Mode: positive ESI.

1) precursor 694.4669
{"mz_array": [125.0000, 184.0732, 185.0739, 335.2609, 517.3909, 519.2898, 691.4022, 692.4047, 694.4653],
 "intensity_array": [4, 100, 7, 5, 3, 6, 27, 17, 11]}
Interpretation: Ion formula C35H69NO10P+; adduct and structure open. Observed at 479 s.
Peaks: 694.4653 precursor | 184.0732 C5H15NO4P+

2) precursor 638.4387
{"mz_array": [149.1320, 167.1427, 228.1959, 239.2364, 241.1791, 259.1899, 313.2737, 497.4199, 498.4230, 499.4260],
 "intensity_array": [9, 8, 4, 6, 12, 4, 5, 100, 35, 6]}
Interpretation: Ion formula C32H65NO9P+; adduct and structure open. Observed at 485 s.
Peaks: 497.4199 C30H57O5+ | 313.2737 C19H37O3+ | 241.1791 C14H25O3+ | 239.2364 C16H31O+ | 228.1959 C13H26NO2+ | 167.1427 C11H19O+ | 149.1320 C11H17+

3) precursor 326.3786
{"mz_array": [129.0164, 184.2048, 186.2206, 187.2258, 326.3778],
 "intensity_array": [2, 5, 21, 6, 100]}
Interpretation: Ion formula C22H48N+; adduct and structure open. Observed at 485 s.
Peaks: 326.3778 precursor | 186.2206 C12H28N+ | 184.2048 C12H26N+

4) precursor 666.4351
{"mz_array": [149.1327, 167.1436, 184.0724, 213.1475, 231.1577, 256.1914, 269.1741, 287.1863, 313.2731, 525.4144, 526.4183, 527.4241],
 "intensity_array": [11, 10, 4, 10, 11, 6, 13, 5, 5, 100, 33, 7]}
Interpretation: Ion formula C33H65NO10P+; adduct and structure open. Likely class: Glycerophospholipids. Observed at 488 s.
Peaks: 525.4144 C31H57O6+ | 313.2731 C19H37O3+ | 269.1741 C15H25O4+ | 231.1577 C12H23O4+ | 213.1475 C12H21O3+ | 184.0724 C5H15NO4P+ | 149.1327 C11H17+

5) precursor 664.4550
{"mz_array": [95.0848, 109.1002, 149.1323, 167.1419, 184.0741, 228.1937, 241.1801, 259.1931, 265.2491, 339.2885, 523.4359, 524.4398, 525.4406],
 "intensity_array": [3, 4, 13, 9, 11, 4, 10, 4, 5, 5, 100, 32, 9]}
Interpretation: Ion formula C34H67NO9P+; adduct and structure open. Observed at 493 s.
Peaks: 523.4359 C32H59O5+ | 339.2885 C21H39O3+ | 241.1801 C14H25O3+ | 184.0741 C12H10NO+ | 167.1419 C11H19O+ | 149.1323 C11H17+

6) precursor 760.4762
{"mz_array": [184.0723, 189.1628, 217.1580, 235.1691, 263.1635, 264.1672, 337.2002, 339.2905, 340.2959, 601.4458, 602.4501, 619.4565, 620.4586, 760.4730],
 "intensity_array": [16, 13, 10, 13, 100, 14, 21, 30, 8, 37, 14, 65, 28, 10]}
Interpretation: Ion formula C39H71NO11P+; adduct and structure open. Observed at 496 s.
Peaks: 760.4730 precursor | 619.4565 C37H63O7+ | 601.4458 C37H61O6+ | 339.2905 C24H37N+• | 337.2002 C19H29O5+ | 263.1635 C16H23O3+ | 235.1691 C15H23O2+ | 217.1580 C15H21O+ | 189.1628 C14H21+ | 184.0723 C5H15NO4P+

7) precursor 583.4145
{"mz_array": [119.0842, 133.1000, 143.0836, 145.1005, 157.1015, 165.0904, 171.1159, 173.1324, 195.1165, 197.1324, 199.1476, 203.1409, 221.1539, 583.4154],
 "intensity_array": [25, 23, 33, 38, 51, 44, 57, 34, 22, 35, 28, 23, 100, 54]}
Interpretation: Ion formula C40H55O3+; adduct and structure open. Likely class: Prenol lipids. Observed at 506 s.
Peaks: 583.4154 precursor | 221.1539 C14H21O2+ | 199.1476 C15H19+ | 197.1324 C15H17+ | 195.1165 C15H15+ | 173.1324 C13H17+ | 171.1159 C13H15+ | 165.0904 C10H13O2+ | 157.1015 C12H13+ | 145.1005 C11H13+ | 133.1000 C10H13+ | 119.0842 C9H11+

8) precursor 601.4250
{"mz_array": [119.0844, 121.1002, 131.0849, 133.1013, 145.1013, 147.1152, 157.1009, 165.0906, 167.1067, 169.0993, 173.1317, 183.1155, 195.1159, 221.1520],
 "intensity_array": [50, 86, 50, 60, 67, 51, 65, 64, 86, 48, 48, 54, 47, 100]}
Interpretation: Ion formula C40H57O4+; adduct and structure open. Observed at 507 s.
Peaks: 221.1520 C14H21O2+ | 195.1159 C15H15+ | 183.1155 C14H15+ | 173.1317 C13H17+ | 167.1067 C10H15O2+ | 165.0906 C10H13O2+ | 157.1009 C12H13+ | 145.1013 C11H13+ | 133.1013 C10H13+ | 131.0849 C10H11+ | 121.1002 C9H13+ | 119.0844 C9H11+

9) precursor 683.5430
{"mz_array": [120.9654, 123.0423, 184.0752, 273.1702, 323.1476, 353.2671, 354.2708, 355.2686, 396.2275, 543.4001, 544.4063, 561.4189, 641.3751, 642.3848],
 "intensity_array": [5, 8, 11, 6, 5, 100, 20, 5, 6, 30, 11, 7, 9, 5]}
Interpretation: Ion formula C38H76NaO8+; adduct and structure open. Observed at 511 s.
Peaks: 353.2671 C21H37O4+

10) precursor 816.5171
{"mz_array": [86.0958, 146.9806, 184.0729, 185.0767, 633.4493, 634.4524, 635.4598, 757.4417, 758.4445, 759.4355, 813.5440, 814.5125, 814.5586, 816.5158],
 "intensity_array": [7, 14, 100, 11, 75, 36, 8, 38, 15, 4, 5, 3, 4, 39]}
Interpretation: Ion formula C44H76NNaO9P+; adduct and structure open. Observed at 515 s.
Peaks: 757.4417 C41H67NaO9P+ loss of C3H9N | 146.9806 C2H5NaO4P+ | 86.0958 C5H12N+

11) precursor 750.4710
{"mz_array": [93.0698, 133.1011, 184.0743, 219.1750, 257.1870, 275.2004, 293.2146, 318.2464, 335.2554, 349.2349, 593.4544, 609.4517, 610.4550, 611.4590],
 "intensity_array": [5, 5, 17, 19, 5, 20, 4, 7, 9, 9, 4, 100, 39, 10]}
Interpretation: Ion formula C41H69NO9P+; adduct and structure open. Observed at 521 s.
Peaks: 609.4517 C39H61O5+ | 349.2349 C21H33O4+ | 335.2554 C21H35O3+ | 275.2004 C18H27O2+ | 184.0743 C12H10NO+ | 133.1011 C10H13+ | 93.0698 C7H9+

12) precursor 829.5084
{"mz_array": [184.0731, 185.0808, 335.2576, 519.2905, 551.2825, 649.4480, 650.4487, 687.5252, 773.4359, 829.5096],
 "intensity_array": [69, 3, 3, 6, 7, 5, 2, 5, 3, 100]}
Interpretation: Unassigned. Observed at 524 s.

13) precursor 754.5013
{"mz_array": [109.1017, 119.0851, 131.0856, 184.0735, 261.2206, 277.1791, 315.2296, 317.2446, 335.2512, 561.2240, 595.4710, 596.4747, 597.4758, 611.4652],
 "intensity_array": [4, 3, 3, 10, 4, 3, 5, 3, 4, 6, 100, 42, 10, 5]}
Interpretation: Ion formula C41H73NO9P+; adduct and structure open. Observed at 530 s.
Peaks: 595.4710 C39H63O4+ | 315.2296 C21H31O2+ | 184.0735 C5H15NO4P+

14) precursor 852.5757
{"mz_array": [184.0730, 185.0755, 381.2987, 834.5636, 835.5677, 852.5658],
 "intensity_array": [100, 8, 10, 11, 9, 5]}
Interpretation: Ion formula C47H83NO10P+; adduct and structure open. Observed at 548 s.
Peaks: 852.5658 precursor | 834.5636 C47H81NO9P+ loss of H2O | 381.2987 C23H41O4+ | 184.0730 C5H15NO4P+

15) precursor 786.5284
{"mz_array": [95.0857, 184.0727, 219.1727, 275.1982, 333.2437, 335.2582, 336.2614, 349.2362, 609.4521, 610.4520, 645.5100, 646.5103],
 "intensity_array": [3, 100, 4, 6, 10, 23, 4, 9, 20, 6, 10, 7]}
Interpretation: Ion formula C42H77NO10P+; adduct and structure open. Observed at 553 s.
Peaks: 349.2362 C21H33O4+ | 335.2582 C21H35O3+ | 333.2437 C24H31N+• | 275.1982 C18H27O2+ | 219.1727 C15H23O+ | 184.0727 C5H15NO4P+

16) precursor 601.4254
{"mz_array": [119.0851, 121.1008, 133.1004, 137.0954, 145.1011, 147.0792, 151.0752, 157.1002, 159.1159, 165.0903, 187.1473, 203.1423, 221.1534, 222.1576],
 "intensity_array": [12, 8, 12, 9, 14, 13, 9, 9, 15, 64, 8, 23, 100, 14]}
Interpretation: Ion formula C40H57O4+; adduct and structure open. Likely class: Prenol lipids. Observed at 557 s.
Peaks: 221.1534 C14H21O2+ | 203.1423 C14H19O+ | 187.1473 C14H19+ | 165.0903 C10H13O2+ | 159.1159 C12H15+ | 157.1002 C12H13+ | 151.0752 C9H11O2+ | 147.0792 C10H11O+ | 145.1011 C11H13+ | 137.0954 C9H13O+ | 133.1004 C10H13+ | 121.1008 C9H13+ | 119.0851 C9H11+

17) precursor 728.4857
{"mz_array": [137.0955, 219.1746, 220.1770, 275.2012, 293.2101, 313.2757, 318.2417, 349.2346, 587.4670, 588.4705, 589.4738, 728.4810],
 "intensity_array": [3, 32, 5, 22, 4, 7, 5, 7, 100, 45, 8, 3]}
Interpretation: [M+H]+ of PE 34:4;O, C39H70NO9P. Observed at 557 s.
Peaks: 728.4810 precursor | 587.4670 C37H63O5+ | 349.2346 C21H33O4+ | 318.2417 C20H32NO2+ | 219.1746 C15H23O+

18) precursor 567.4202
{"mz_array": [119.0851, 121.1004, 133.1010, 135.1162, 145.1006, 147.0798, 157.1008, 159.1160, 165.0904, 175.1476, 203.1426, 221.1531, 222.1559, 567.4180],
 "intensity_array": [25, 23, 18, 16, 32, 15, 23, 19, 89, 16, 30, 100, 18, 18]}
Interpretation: Ion formula C40H55O2+; adduct and structure open. Observed at 566 s.
Peaks: 567.4180 precursor | 221.1531 C14H21O2+ | 203.1426 C14H19O+ | 175.1476 C13H19+ | 165.0904 C10H13O2+ | 159.1160 C12H15+ | 157.1008 C12H13+ | 147.0798 C10H11O+ | 145.1006 C11H13+ | 135.1162 C10H15+ | 133.1010 C10H13+ | 121.1004 C9H13+ | 119.0851 C9H11+
Chance of each structure for C40H54O2 [M+H]+: CC(C=CC=C(C)C=CC1=C(C)CC(O)CC1(C)C)=CC=CC=C(C)C=CC=C(C)C=CC1C(C)=CC(=O)CC1(C)C 13% | something else 87%

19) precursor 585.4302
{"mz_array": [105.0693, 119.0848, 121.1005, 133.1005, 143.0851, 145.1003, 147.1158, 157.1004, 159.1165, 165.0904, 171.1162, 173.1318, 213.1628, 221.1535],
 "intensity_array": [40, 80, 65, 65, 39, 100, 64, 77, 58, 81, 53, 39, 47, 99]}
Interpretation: Ion formula probably C40H57O3+. Observed at 567 s.
Peaks: 221.1535 C14H21O2+ | 213.1628 C16H21+ | 173.1318 C13H17+ | 171.1162 C13H15+ | 165.0904 C10H13O2+ | 159.1165 C12H15+ | 157.1004 C12H13+ | 147.1158 C11H15+ | 145.1003 C11H13+ | 143.0851 C11H11+ | 133.1005 C10H13+ | 121.1005 C9H13+ | 119.0848 C9H11+ | 105.0693 C8H9+
Chance of each structure for C40H56O3 [M+H]+: Antheraxanthin, CC(C=CC=C(C)C=CC1=C(C)CC(O)CC1(C)C)=CC=CC=C(C)C=CC=C(C)C=CC12OC1(C)CC(O)CC2(C)C 14% | capsanthin, CC(C=CC=C(C)C=CC(=O)C1(C)CC(O)CC1(C)C)=CC=CC=C(C)C=CC=C(C)C=CC1=C(C)CC(O)CC1(C)C 8% | Flavoxanthin, CC(C=CC=C(C)C=CC1C(C)=CC(O)CC1(C)C)=CC=CC=C(C)C=CC=C(C)C1C=C2C(C)(C)CC(O)CC2(C)O1 4% | something else 74%

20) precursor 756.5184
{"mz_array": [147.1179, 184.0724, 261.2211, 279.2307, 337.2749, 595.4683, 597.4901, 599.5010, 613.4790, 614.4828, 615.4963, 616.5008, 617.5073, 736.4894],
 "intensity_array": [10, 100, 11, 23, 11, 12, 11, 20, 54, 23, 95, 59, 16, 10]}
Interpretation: Ion formula C41H75NO9P+; adduct and structure open. Observed at 569 s.
Peaks: 616.5008 C39H68O5+• | 615.4963 C39H67O5+ | 599.5010 C39H67O4+ | 337.2749 C24H35N+• | 279.2307 C18H31O2+ | 261.2211 C18H29O+ | 184.0724 C5H15NO4P+

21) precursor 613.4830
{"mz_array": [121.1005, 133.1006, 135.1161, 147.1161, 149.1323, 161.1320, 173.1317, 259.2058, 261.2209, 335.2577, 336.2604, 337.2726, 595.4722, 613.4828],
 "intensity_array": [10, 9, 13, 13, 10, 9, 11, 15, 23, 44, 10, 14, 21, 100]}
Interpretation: Ion formula C39H65O5+; adduct and structure open. Observed at 573 s.
Peaks: 613.4828 precursor | 595.4722 C39H63O4+ loss of H2O | 337.2726 C21H37O3+ | 335.2577 C21H35O3+ | 261.2209 C18H29O+ | 259.2058 C18H27O+ | 173.1317 C13H17+ | 161.1320 C12H17+ | 149.1323 C11H17+ | 147.1161 C11H15+ | 135.1161 C10H15+ | 133.1006 C10H13+ | 121.1005 C9H13+

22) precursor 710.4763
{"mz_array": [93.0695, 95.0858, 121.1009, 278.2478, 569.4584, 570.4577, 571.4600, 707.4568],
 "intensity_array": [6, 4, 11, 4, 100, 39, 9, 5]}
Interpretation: PE 34:5, C39H68NO8P, [M+H]+; phosphatidylethanolamine by its class-specific fragments. Observed at 574 s.
Peaks: 121.1009 C9H13+ | 93.0695 C7H9+

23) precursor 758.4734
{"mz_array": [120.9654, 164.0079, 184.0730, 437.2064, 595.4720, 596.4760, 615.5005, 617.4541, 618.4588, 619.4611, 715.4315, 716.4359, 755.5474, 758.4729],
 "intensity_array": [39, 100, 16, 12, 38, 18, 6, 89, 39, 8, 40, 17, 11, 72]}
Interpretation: Ion formula C41H70NNaO8P+; adduct and structure open. Likely class: Glycerophospholipids. Observed at 580 s.
Peaks: 758.4729 precursor | 715.4315 C39H65NaO8P+ loss of C2H5N | 595.4720 C39H63O4+ | 164.0079 C2H8NNaO4P+

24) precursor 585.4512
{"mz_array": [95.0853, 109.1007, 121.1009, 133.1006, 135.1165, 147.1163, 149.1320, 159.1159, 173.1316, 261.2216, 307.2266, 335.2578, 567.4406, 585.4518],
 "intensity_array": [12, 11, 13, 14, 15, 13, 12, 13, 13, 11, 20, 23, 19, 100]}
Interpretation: Ion formula C37H61O5+; adduct and structure open. Observed at 585 s.
Peaks: 585.4518 precursor | 567.4406 C37H59O4+ loss of H2O | 335.2578 C21H35O3+ | 307.2266 C19H31O3+ | 261.2216 C18H29O+ | 173.1316 C13H17+ | 159.1159 C12H15+ | 149.1320 C11H17+ | 147.1163 C11H15+ | 135.1165 C10H15+ | 133.1006 C10H13+ | 121.1009 C9H13+ | 109.1007 C8H13+ | 95.0853 C7H11+

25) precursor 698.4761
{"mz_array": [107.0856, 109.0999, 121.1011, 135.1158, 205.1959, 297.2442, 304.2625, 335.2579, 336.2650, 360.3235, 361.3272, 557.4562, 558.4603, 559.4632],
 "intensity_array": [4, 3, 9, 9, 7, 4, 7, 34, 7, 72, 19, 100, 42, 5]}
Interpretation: [M+H]+ of PE 33:4, C38H68NO8P (rule-based lipid annotation). Sum composition; the individual chains are not resolved. Observed at 585 s.
Peaks: 557.4562 C36H61O4+ | 360.3235 C24H42NO+ | 336.2650 C17H39NO3P+ | 335.2579 C21H35O3+ | 304.2625 C20H34NO+ | 135.1158 C10H15+ | 121.1011 C9H13+

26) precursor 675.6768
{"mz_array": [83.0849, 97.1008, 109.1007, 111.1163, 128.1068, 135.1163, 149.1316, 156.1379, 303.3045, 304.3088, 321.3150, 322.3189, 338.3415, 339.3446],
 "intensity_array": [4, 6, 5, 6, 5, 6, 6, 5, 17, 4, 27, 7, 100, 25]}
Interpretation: Ion formula C44H87N2O2+; adduct and structure open. Observed at 586 s.
Peaks: 338.3415 C22H44NO+ | 321.3150 C22H41O+ | 303.3045 C22H39+ | 156.1379 C9H18NO+ | 149.1316 C11H17+ | 135.1163 C10H15+ | 128.1068 C7H14NO+ | 111.1163 C8H15+ | 109.1007 C8H13+ | 97.1008 C7H13+ | 83.0849 C6H11+

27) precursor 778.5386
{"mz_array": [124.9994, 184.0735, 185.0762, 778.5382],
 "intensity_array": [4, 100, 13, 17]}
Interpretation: [M+H]+ of PC 36:6, C44H76NO8P (rule-based lipid annotation). Observed at 589 s.
Peaks: 778.5382 precursor | 184.0735 C5H15NO4P+

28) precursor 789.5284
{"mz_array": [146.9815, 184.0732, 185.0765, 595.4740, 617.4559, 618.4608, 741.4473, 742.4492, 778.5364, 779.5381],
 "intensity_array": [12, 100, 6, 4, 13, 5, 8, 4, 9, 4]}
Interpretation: Unknown. Observed at 592 s.

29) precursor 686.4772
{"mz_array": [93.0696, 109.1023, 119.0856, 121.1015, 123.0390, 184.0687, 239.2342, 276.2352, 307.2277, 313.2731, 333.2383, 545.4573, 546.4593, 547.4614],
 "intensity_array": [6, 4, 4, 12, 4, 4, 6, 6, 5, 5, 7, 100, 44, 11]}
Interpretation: Fragments are those of a phosphatidylethanolamine. Mass fits PE 32:3, C37H68NO8P, as [M+H]+. Only the total of carbons and double bonds is known. Observed at 597 s.
Peaks: 313.2731 C19H37O3+ | 121.1015 C9H13+ | 93.0696 C7H9+

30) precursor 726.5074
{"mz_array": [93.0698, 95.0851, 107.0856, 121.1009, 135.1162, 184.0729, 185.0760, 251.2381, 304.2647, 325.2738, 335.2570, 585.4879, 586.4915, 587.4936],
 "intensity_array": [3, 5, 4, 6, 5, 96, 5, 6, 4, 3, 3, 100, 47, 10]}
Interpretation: Ion formula C40H73NO8P+; adduct and structure open. Observed at 618 s.
Peaks: 585.4879 C38H65O4+ | 184.0729 C5H15NO4P+ | 135.1162 C10H15+ | 121.1009 C9H13+ | 107.0856 C8H11+ | 95.0851 C7H11+

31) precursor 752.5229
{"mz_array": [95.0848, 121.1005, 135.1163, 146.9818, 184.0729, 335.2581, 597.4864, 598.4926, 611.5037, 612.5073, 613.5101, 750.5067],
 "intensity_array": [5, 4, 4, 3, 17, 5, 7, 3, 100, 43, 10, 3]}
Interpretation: Ion formula C42H75NO8P+; adduct and structure open. Observed at 620 s.
Peaks: 611.5037 C40H67O4+ | 597.4864 C39H65O4+ | 335.2581 C21H35O3+ | 184.0729 C5H15NO4P+ | 121.1005 C9H13+ | 95.0848 C7H11+

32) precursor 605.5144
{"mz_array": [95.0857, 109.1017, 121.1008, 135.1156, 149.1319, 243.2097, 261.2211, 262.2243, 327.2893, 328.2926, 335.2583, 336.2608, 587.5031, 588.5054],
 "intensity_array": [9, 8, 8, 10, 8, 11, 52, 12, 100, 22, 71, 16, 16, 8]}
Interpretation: C38H69O5+; most likely C38H68O5 as [M+H]+. No structure assigned. Observed at 623 s.
Peaks: 587.5031 C38H67O4+ loss of H2O | 335.2583 C21H35O3+ | 327.2893 C20H39O3+ | 261.2211 C18H29O+ | 243.2097 C18H27+ | 149.1319 C11H17+ | 135.1156 C10H15+ | 121.1008 C9H13+ | 109.1017 C8H13+ | 95.0857 C7H11+

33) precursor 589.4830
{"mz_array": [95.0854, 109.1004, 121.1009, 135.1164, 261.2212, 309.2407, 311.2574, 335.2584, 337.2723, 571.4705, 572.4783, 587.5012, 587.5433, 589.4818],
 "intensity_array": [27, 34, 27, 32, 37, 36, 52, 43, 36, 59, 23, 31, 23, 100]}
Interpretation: Ion formula C37H65O5+; adduct and structure open. Likely class: Glycerolipids. Observed at 624 s.
Peaks: 589.4818 precursor | 572.4783 C37H64O4+• | 571.4705 C37H63O4+ loss of H2O | 337.2723 C21H37O3+ | 335.2584 C21H35O3+ | 311.2574 C19H35O3+ | 309.2407 C19H33O3+ | 261.2212 C18H29O+ | 135.1164 C10H15+ | 121.1009 C9H13+ | 109.1004 C8H13+ | 95.0854 C7H11+

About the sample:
Source given for the study: food metagenome
Instrument: maXis
Preparation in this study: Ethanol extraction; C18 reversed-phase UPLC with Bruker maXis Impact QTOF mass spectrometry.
Extract: ethanol
Material: food
Method: C18 RP-UPLC, Bruker maXis Impact QTOF
Study: ONR - Human Diet - QTOF
Tags: food
